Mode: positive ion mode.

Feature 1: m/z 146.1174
86.0968:100[C5H12N+ (C2H4O2 lost)] 87.0443:84[C4H7O2+ (C3H9N lost)] 146.1177:27[precursor] 84.0448:24[C4H6NO+ (C3H10O lost)] 69.0701:8[C5H9+ (C2H7NO2 lost)] 128.1071:8[C7H14NO+ (H2O lost)] 87.0998:6 84.0817:5[C5H10N+ (C2H6O2 lost)] 72.0814:4 88.0471:4 60.0825:3
Annotation: Ion formula C7H16NO2+; adduct and structure open. It comes off at 14 s.

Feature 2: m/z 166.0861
120.0809:100[C8H10N+ phenylalanine immonium] 103.0541:88[C8H7+ (CH5NO2 lost)] 91.0541:11[C7H7+ benzyl/tropylium] 77.0389:9 79.0544:6[C6H7+ from *c1ccccc1] 93.0702:6[C7H9+ from *Cc1ccccc1] 104.0575:4 121.0844:4 84.9593:4 118.0641:3 119.0749:2 110.0342:2 105.0438:2 95.0504:2
Annotation: Phenylalanine, C9H11NO2, [M+H]+, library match (level 2). SMILES NC(Cc1ccccc1)C(=O)O. Belongs to Organic acids and derivatives / Carboxylic acids and derivatives. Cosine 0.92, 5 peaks. It comes off at 32 s.

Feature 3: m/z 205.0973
118.0654:100[C8H8N+ from *c1c[nH]c2ccccc12] 146.0599:74[C9H8NO+ (C2H5NO lost)] 144.0817:31[C10H10N+ (CH3NO2 lost)] 143.0729:31[C10H9N+•] 142.0641:23 91.0538:19[C7H7+] 170.0605:19[C11H8NO+ (H2O + NH3 lost)] 132.0810:19[C9H10N+ from *Cc1c[nH]c2ccccc12] 115.0548:17[C9H7+ (C2H6N2O2 lost)] 117.0589:16 159.0911:14[C10H11N2+ tryptophan immonium] 130.0678:13 188.0718:10[C11H10NO2+ (NH3 lost)] 147.0616:9
Annotation: [M+H]+, C11H12N2O2, c12ccccc1c(CC(N)C(=O)O)c[nH]2, Tryptophan [level 2]. Class: Organoheterocyclic compounds / Indoles and derivatives. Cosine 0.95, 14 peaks. It comes off at 67 s.

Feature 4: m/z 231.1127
158.0963:100[C11H12N+ (C2H3NO2 lost)] 143.0732:35[C10H9N+•] 168.0806:28[C12H10N+ (CH5NO2 lost)] 144.0806:17[C10H10N+ (C3H5NO2 lost)] 130.0647:13[C9H8N+ indolylmethyl (quinolinium)] 154.0644:12[C11H8N+ (C2H7NO2 lost)] 157.0902:10 159.1001:10 169.0872:9 156.0804:9[C11H10N+ (C2H5NO2 lost)] 146.0600:7[C9H8NO+ (C4H7NO lost)] 118.0663:5[C8H8N+] 214.0854:5[C13H12NO2+ (NH3 lost)] 70.9812:4
Annotation: [M+H]+ of Tetrahydroharman-3-carboxylic acid (C13H14N2O2); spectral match. CC1NC(C(=O)O)Cc2c1[nH]c1ccccc21. It comes off at 127 s.

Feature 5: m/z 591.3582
133.0858:100[C6H13O3+ from *CCOCCOCCO] 89.0599:77[C4H9O2+ from *CCOCCO] 177.1116:30[C8H17O4+ from *CCOCCOCCOCCO] 87.0445:10[C4H7O2+] 134.0897:9 131.0698:5[C6H11O3+] 90.0635:4 175.0960:4[C8H15O4+] 221.1391:3[C10H21O5+ from *CCOCCOCCOCCOCCO] 178.1158:3 307.0015:3
Annotation: HO-PEG13-OH, C26H54O14, [M+H]+, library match (level 2). SMILES OCCOCCOCCOCCOCCOCCOCCOCCOCCOCCOCCOCCOCCO. It comes off at 157 s.

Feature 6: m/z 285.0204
108.0446:100[C6H6NO+] 156.0112:77[C6H6NO2S+ from *S(=O)(=O)c1ccc(N)cc1] 92.0498:65[C6H6N+ from *c1ccc(N)cc1] 130.0168:10[C4H5ClN3+ from *Nc1ccc(Cl)nn1] 109.0475:6 93.0532:5 157.0135:4 110.0598:4[C6H8NO+] 65.0390:3[C5H5+] 132.0141:2 158.0078:2
Annotation: Putatively Sulfachloropyridazine (C10H9ClN4O2S, [M+H]+): Clc1ccc(NS(=O)(=O)c2ccc(N)cc2)nn1. (Benzenoids / Benzene and substituted derivatives). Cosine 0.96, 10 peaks. It comes off at 157 s.

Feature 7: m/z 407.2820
243.1399:100 353.2501:60[C24H33O2+ (3 H2O lost)] 307.2441:41[C23H31+] 369.2456:35 197.1340:33[C15H17+] 213.1653:31[C16H21+] 351.2347:30 199.1495:25[C15H19+] 159.1179:22[C12H15+] 335.2392:22[C24H31O+ (H8O4 lost)] 323.2395:20 145.1022:18[C11H13+] 209.1330:17[C16H17+] 244.1430:17
Annotation: Level 3: C24H38O5 | [M+H]+ | 3-alpha-7-beta-12-keto or isomer | CC(CCC(=O)O)C1CCC2C3C(O)CC4CC(O)CCC4(C)C3CC(=O)C12C. It comes off at 200 s.

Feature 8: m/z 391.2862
355.2642:100[C24H35O2+ (2 H2O lost)] 337.2544:66[C24H33O+ (3 H2O lost)] 159.1176:42[C12H15+] 173.1330:29[C13H17+] 356.2682:27 199.1496:27[C15H19+] 145.1021:27[C11H13+] 147.1174:26[C11H15+] 338.2563:25 319.2436:22[C24H31+ (H8O4 lost)] 213.1644:21[C16H21+] 133.1017:19[C10H13+] 161.1333:19[C12H17+] 109.1017:18[C8H13+]
Annotation: Likely formula C24H38O4 ([M+H]+, ion C24H39O4+). It comes off at 233 s.
Chance of each structure for C24H38O4 [M+H]+: 3beta,6beta-Dihydroxychol-4-en-24-oic Acid, CC(CCC(=O)O)C1CCC2C3CC(O)C4=CC(O)CCC4(C)C3CCC12C: 0.06; 3beta,7beta-Dihydroxychol-5-en-24-oic Acid, CC(CCC(=O)O)C1CCC2C3C(O)C=C4CC(O)CCC4(C)C3CCC12C: 0.06; none of these: 0.88

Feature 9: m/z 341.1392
297.1136:100[C18H17O4+ (C2H4O lost)] 325.1087:57[C19H17O5+ (CH4 lost)] 151.0398:44[C8H7O3+] 189.0918:41[C12H13O2+] 217.0871:36 341.1362:28[precursor] 326.1140:27 298.1176:25 282.0905:15[C17H14O4+•] 157.0660:14 283.0977:13 310.1201:12[C19H18O4+•] 174.0676:11[C11H10O2+•] 218.0927:10
Annotation: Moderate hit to alpha-guaiaconic acid, Cc1c(-c2ccc(O)c(OC)c2)oc(-c2ccc(O)c(OC)c2)c1C; C20H20O5 as [M+H]+. The formula is firmer than the structure. Class: Phenols. It comes off at 243 s.

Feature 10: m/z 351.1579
137.0609:100[C8H9O2+] 160.9917:47 138.0638:27 179.0011:24 131.0862:17[C10H11+] 197.0142:16 122.0372:14[C7H6O2+•] 180.0100:11 161.9980:9 338.0833:8 145.1017:7[C11H13+] 173.0962:7[C12H13O+] 159.0813:6[C11H11O+] 133.1024:6[C10H13+]
Annotation: Likely formula C20H24O4 ([M+Na]+, ion C20H24NaO4+). It comes off at 249 s.
Chance of each structure for C20H24O4 [M+Na]+: Guaiacin, COc1cc(C2c3cc(O)c(OC)cc3CC(C)C2C)ccc1O: 0.16; Dihydrodehydrodiisoeugenol, CCCc1cc(OC)c2c(c1)C(C)C(c1ccc(O)c(OC)c1)O2: 0.05; none of these: 0.79

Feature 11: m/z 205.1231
145.1016:100[C11H13+ (C2H4O2 lost)] 130.0781:50[C10H10+•] 158.0733:40[C11H10O+•] 173.0960:39[C12H13O+ (CH4O lost)] 145.0651:37[C10H9O+ (C3H8O lost)] 161.0600:35[C10H9O2+ (C3H8 lost)] 131.0505:33 105.0707:29[C8H9+] 176.0836:28[C11H12O2+•] 117.0699:26[C9H9+ (C4H8O2 lost)] 103.0553:23[C8H7+] 129.0702:23[C10H9+ (C3H8O2 lost)] 144.0575:20[C10H8O+•] 175.0756:19[C11H11O2+ (C2H6 lost)]
Annotation: Ion formula C13H17O2+; adduct and structure open. It comes off at 251 s.

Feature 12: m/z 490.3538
490.3536:100[precursor] 85.0293:38[C4H5O2+] 397.2730:29[C26H37O3+ (C3H11NO2 lost)] 357.2781:20[C24H37O2+] 144.1027:18[C7H14NO2+] 91.0550:9[C7H7+] 119.0840:8 145.0494:7[C6H9O4+] 133.1015:7[C10H13+] 195.1134:7 131.0838:6 147.1174:6[C11H15+] 81.0697:6[C6H9+] 358.2831:5
Annotation: Ion formula C29H48NO5+; adduct and structure open. It comes off at 279 s.

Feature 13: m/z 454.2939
313.2747:100[C19H37O3+] 314.2781:23 282.2803:16[C18H36NO+] 155.0114:5[C3H8O5P+] 283.2838:3 239.2379:3 95.0860:3 315.2809:2 85.1019:2 98.9848:2
Annotation: lysophosphatidylethanolamine; LPE 16:0; C21H44NO7P; [M+H]+. It comes off at 287 s.

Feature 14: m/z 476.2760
433.2336:100[C19H39NaO7P+ (C2H5N lost)] 313.2750:38[C19H37O3+] 434.2369:25 415.2228:13[C19H37NaO6P+ (C2H7NO lost)] 195.0028:11[C3H9NaO6P+] 314.2777:8 120.9667:7 353.2696:7 476.2747:6[precursor] 449.1977:6 165.0917:6 435.2388:4 416.2247:4 290.9351:3
Annotation: [M+Na]+ of C21H44NO7P. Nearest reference: LPE 16:0; the fit is partial. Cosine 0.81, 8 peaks. It comes off at 287 s.

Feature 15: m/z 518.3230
459.2487:100[C21H41NaO7P+ (C3H9N lost)] 460.2523:26 104.1073:25[C5H14NO+] 313.2745:18[C19H37O3+] 146.9821:17[C2H5NaO4P+] 518.3215:16[precursor] 461.2521:5 401.3431:4 383.3323:4 314.2780:3 415.2241:3[C19H37NaO6P+] 142.9388:3 86.0968:2[C5H12N+]
Annotation: Tentative: LPC 16:0 (C24H50NO7P, [M+Na]+). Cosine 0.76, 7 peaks. It comes off at 291 s.

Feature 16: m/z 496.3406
184.0738:100[C5H15NO4P+] 104.1073:25[C5H14NO+] 496.3403:12[precursor] 125.0003:8[C2H6O4P+] 185.0771:7 86.0970:6[C5H12N+] 313.2743:4[C19H37O3+] 478.3290:4[C24H49NO6P+ (H2O lost)]
Annotation: Fragments are those of a lysophosphatidylcholine. Mass fits LPC 16:0, C24H50NO7P, as [M+H]+. It comes off at 293 s.

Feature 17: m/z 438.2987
266.2850:100[C18H36N+] 267.2881:22 284.2941:21[C18H38NO+] 438.3018:9[precursor] 155.0120:8 420.2869:5[C21H43NO5P+ (H2O lost)] 135.1165:4[C10H15+] 175.1167:4 158.0921:4 251.0289:4 364.2689:3 268.2941:3 176.9950:3 285.2965:3
Annotation: Likely formula C21H44NO6P ([M+H]+, ion C21H45NO6P+). It comes off at 299 s.

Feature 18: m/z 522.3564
184.0735:100[C5H15NO4P+] 104.1075:22[C5H14NO+] 522.3563:17[precursor] 185.0764:6 125.0012:6 504.3459:6[C26H51NO6P+ (H2O lost)] 86.0970:4 339.2885:2 505.3490:2 258.1109:2
Annotation: Lipid: LPC 18:1 (C26H52NO7P, [M+H]+). It comes off at 302 s.

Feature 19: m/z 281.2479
95.0862:100[C7H11+] 133.1012:65[C10H13+] 109.1012:62[C8H13+] 119.0860:60[C9H11+] 83.0858:46[C6H11+] 81.0707:45[C6H9+] 105.0702:45[C8H9+] 107.0862:45[C8H11+] 147.1172:41[C11H15+] 93.0707:41[C7H9+] 121.1018:37[C9H13+] 97.1020:36[C7H13+] 91.0548:33[C7H7+] 161.1325:29
Annotation: Ion formula C18H33O2+; adduct and structure open. Class: Fatty Acyls. It comes off at 305 s.

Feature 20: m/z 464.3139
292.3014:100[C20H38N+] 310.3101:30[C20H40NO+] 293.3051:17 464.3110:11[precursor] 165.0920:10[C10H13O2+] 311.3136:10 446.3032:10[C23H45NO5P+ (H2O lost)] 390.2781:9[C20H41NO4P+ (C3H6O2 lost)] 155.0118:6 121.1000:6 159.1149:6 81.0696:5[C6H9+] 107.0856:5[C8H11+] 149.1338:4[C11H17+]
Annotation: Likely formula C23H46NO6P ([M+H]+, ion C23H47NO6P+). It comes off at 310 s.
Chance of each structure for C23H46NO6P [M+H]+: CCCCCC=CCC=CCCCCCCCCNCCOP(=O)(O)OCC(O)CO (in silico): 0.14; none of these: 0.86

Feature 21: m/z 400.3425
85.0291:100[C4H5O2+] 400.3414:73[precursor] 341.2680:16[C20H37O4+ (C3H9N lost)] 115.9622:14 144.1030:13[C7H14NO2+] 117.9595:7 86.0327:6 283.2638:5[C18H35O2+] 116.9719:5 311.9475:4 151.0751:4 131.9768:3 342.2710:2 247.9318:2
Annotation: [M+H]+ of CAR 16:0, C23H45NO4 (rule-based lipid annotation). It comes off at 325 s.

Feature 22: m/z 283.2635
135.1169:100[C10H15+] 121.1013:98[C9H13+] 93.0702:92[C7H9+] 95.0860:90[C7H11+] 107.0857:87[C8H11+] 83.0858:78[C6H11+] 97.1015:65[C7H13+] 149.1326:60[C11H17+] 81.0701:58[C6H9+] 97.0649:54[C6H9O+] 69.0706:52[C5H9+] 109.1013:48[C8H13+] 79.0547:37[C6H7+] 111.0805:36[C7H11O+]
Annotation: Ion formula C18H35O2+; adduct and structure open. Class: Fatty Acyls. It comes off at 333 s.

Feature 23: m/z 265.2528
95.0860:100[C7H11+] 121.1013:73[C9H13+] 81.0707:73[C6H9+] 93.0706:65[C7H9+] 135.1170:64[C10H15+] 107.0862:45[C8H11+] 109.1020:39[C8H13+] 149.1321:38[C11H17+] 247.2415:36[C18H31+ (H2O lost)] 79.0544:36[C6H7+] 97.1016:32[C7H13+] 83.0849:29[C6H11+] 123.1168:27[C9H15+] 163.1488:23[C12H19+]
Annotation: Ion formula C18H33O+; adduct and structure open. It comes off at 333 s.

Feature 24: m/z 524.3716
184.0734:100[C5H15NO4P+] 104.1075:23[C5H14NO+] 524.3709:18[precursor] 185.0770:7 124.9999:6[C2H6O4P+] 506.3592:5[C26H53NO6P+ (H2O lost)] 86.0964:4[C5H12N+] 341.3056:4 258.1095:2
Annotation: Level 3: LPC 18:0 | C26H54NO7P | [M+H]+. It comes off at 334 s.

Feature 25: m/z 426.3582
426.3574:100[precursor] 85.0288:80[C4H5O2+] 144.1021:19[C7H14NO2+] 165.0906:12[C10H13O2+] 424.2768:11 339.2214:10 265.2512:8 324.3282:8[C21H42NO+] 367.2830:7[C22H39O4+ (C3H9N lost)] 321.2122:7 247.2408:6 357.2316:6 424.7742:6 151.0740:5
Annotation: [M+H]+ of CAR 18:1, C25H47NO4 (rule-based lipid annotation). It comes off at 338 s.

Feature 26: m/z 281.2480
133.1012:100[C10H13+] 95.0858:99[C7H11+] 81.0701:85[C6H9+] 147.1168:83[C11H15+] 107.0860:72[C8H11+] 119.0854:71[C9H11+] 109.1012:71[C8H13+] 105.0704:69[C8H9+] 83.0857:59[C6H11+] 93.0700:56[C7H9+] 97.1014:47[C7H13+] 121.1014:46[C9H13+] 135.1164:42[C10H15+] 91.0543:42[C7H7+]
Annotation: Ion formula C18H33O2+; adduct and structure open. Class: Fatty Acyls. It comes off at 393 s.

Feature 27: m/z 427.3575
165.0916:100[C10H13O2+] 191.1063:18[C12H15O2+] 177.0911:16[C11H13O2+] 205.1217:15[C13H17O2+] 149.0954:14[C10H13O+] 163.1119:9[C11H15O+] 166.0934:9 203.1055:8 189.1282:5[C13H17O+] 137.0968:5[C9H13O+] 219.1390:4 233.1551:4 95.0853:4 107.0863:4
Annotation: Ion formula C29H47O2+; adduct and structure open. Class: Prenol lipids. It comes off at 406 s.
Chance of each structure for C29H46O2 [M+H]+: CC(C)=CCCC(C)=CCCC(C)CCCC1(C)CCc2c(C)c(O)c(C)c(C)c2O1: 0.48; none of these: 0.52

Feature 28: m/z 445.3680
165.0916:100[C10H13O2+] 205.1204:19 177.0904:17[C11H13O2+] 191.1047:16 163.1126:15[C11H15O+] 149.0959:12[C10H13O+] 203.1075:11[C13H15O2+] 166.0956:10 427.3612:8 261.1815:7 151.0749:7[C9H11O2+] 107.0855:6[C8H11+] 204.1084:6 123.1172:6[C9H15+]
Annotation: Ion formula C29H49O3+; adduct and structure open. Class: Prenol lipids. It comes off at 407 s.

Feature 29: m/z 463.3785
165.0909:100[C10H13O2+] 205.1226:21[C13H17O2+] 191.1061:16[C12H15O2+] 427.3562:15[C29H47O2+ (2 H2O lost)] 166.0949:15 149.0963:14[C10H13O+] 177.0902:13[C11H13O2+] 163.1132:10 183.0627:8 231.1395:8[C15H19O2+] 203.1056:7 155.0114:6 175.1119:6[C12H15O+] 139.0755:5[C8H11O2+]
Annotation: Likely formula C29H50O4 ([M+H]+, ion C29H51O4+). It comes off at 407 s.
Chance of each structure for C29H50O4 [M+H]+: Cc1c(C)c2c(c(C)c1O)CCC(C)(CCCC(C)CCCC(C)(O)CCCC(C)(C)O)O2: 0.22; Cc1c(C)c2c(c(C)c1O)CCC(C)(CCCC(C)CC(O)CC(C)CCCC(C)(C)O)O2: 0.05; CC1=C(C)C(=O)C(CCC(C)(O)CCCC(C)CCCC(C)CCCC(C)CO)=C(C)C1=O: 0.04; none of these: 0.69

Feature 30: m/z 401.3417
137.0597:100[C8H9O2+] 177.0905:28[C11H13O2+] 163.0754:12[C10H11O2+] 138.0633:10 191.1066:9[C12H15O2+] 151.0753:6[C9H11O2+] 120.0812:4 109.0654:4 178.0952:3 149.0963:3
Annotation: Ion formula C27H45O2+; adduct and structure open. It comes off at 413 s.

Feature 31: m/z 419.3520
137.0597:100[C8H9O2+] 177.0913:65[C11H13O2+] 191.1071:25[C12H15O2+] 163.0756:19[C10H11O2+] 138.0640:7 178.0948:7 109.0650:7[C7H9O+] 149.0958:5[C10H13O+] 136.0514:4 192.1107:3 121.0635:3 162.0676:2 151.0750:2 81.0697:2
Annotation: Ion formula C27H47O3+; adduct and structure open. Class: Prenol lipids. It comes off at 423 s.

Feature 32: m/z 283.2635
107.0855:100[C8H11+] 95.0854:95[C7H11+] 121.1024:92[C9H13+] 135.1168:90[C10H15+] 93.0701:79[C7H9+] 83.0853:78[C6H11+] 97.1013:69[C7H13+] 149.1329:67[C11H17+] 97.0656:58[C6H9O+] 81.0702:52[C6H9+] 109.1023:51[C8H13+] 111.0806:41[C7H11O+] 69.0699:39[C5H9+] 125.0968:39[C8H13O+]
Annotation: Likely formula C18H34O2 ([M+H]+, ion C18H35O2+). It comes off at 424 s.

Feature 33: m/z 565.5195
265.2529:100[C18H33O+] 247.2422:58[C18H31+] 135.1169:31[C10H15+] 149.1326:27[C11H17+] 121.1009:23[C9H13+] 163.1480:21[C12H19+] 142.9386:20 266.2563:19 529.4977:17[C36H65O2+ (2 H2O lost)] 97.1014:17[C7H13+] 95.0860:17[C7H11+] 139.1119:16[C9H15O+] 109.1013:15[C8H13+] 153.1273:15[C10H17O+]
Annotation: Ion formula C36H69O4+; adduct and structure open. Class: Fatty Acyls. It comes off at 425 s.
